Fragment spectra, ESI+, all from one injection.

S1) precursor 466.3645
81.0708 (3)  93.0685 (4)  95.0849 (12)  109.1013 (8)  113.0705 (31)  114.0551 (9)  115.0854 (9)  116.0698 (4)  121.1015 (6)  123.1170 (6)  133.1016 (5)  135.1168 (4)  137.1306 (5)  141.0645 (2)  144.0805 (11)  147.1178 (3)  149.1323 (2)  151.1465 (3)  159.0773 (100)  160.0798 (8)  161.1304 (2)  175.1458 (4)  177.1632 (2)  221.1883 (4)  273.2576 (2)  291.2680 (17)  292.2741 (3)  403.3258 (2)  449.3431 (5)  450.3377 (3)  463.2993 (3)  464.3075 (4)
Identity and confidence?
Ion C26H48N3O4+, likely [M+H]+ of C26H47N3O4; structure open. Estimated probability 0.92. Retention time: 463 s.
Peaks:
291.2680 = C20H35O+
159.0773 = C6H11N2O3+
135.1168 = C10H15+
133.1016 = C10H13+
123.1170 = C9H15+
121.1015 = C9H13+
116.0698 = C5H10NO2+
114.0551 = C5H8NO2+
113.0705 = C5H9N2O+
109.1013 = C8H13+
95.0849 = C7H11+

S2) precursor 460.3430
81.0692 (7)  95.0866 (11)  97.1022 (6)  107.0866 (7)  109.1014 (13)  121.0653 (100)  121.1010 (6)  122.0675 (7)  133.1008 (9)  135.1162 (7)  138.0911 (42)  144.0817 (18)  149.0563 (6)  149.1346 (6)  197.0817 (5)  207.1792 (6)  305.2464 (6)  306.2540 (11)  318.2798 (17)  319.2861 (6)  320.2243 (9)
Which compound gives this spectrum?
Composition C28H46NO4+; not identified further. Estimated probability 0.95. Retention time: 430 s.
Peaks:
318.2798 = C21H36NO+
197.0817 = C10H13O4+
138.0911 = C8H12NO+
135.1162 = C10H15+
133.1008 = C10H13+
121.1010 = C9H13+
121.0653 = C8H9O+
109.1014 = C8H13+
107.0866 = C8H11+
97.1022 = C7H13+
95.0866 = C7H11+
81.0692 = C6H9+

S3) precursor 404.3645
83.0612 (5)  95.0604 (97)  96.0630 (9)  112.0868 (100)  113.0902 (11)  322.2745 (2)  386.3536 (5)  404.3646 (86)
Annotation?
Ion C25H46N3O+, likely [M+H]+ of C25H45N3O; structure open. Estimated probability 1.00. Retention time: 434 s.
Peaks:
404.3646 = C25H46N3O+ (precursor)
386.3536 = C25H44N3+ (H2O lost)
112.0868 = C5H10N3+
95.0604 = C5H7N2+
83.0612 = C4H7N2+
Candidates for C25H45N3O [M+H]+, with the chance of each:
histamine-C20:1, CCCCCCCCC=CCCCCCCCCCC(=O)NCCc1ncc[nH]1 (13%)
other (87%)

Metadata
MS platform: maXis
Study design: Crude synthetic mixtures of N-acyl amides, made with fatty acids of different chain lengths and unsaturation, were analysed by LC-MS/MS. The spectra serve as reference standards for reverse metabolomics searches of public datasets. There is no biological comparison.
Sample: material: synthetic N-acyl amide mixture from C20:2 fatty acid; run type: standard; method: LC-MS/MS positive mode, maXis Q-ToF
Dataset: Synthetic mixtures of acyl amides
Tags: acyl amides, lipid
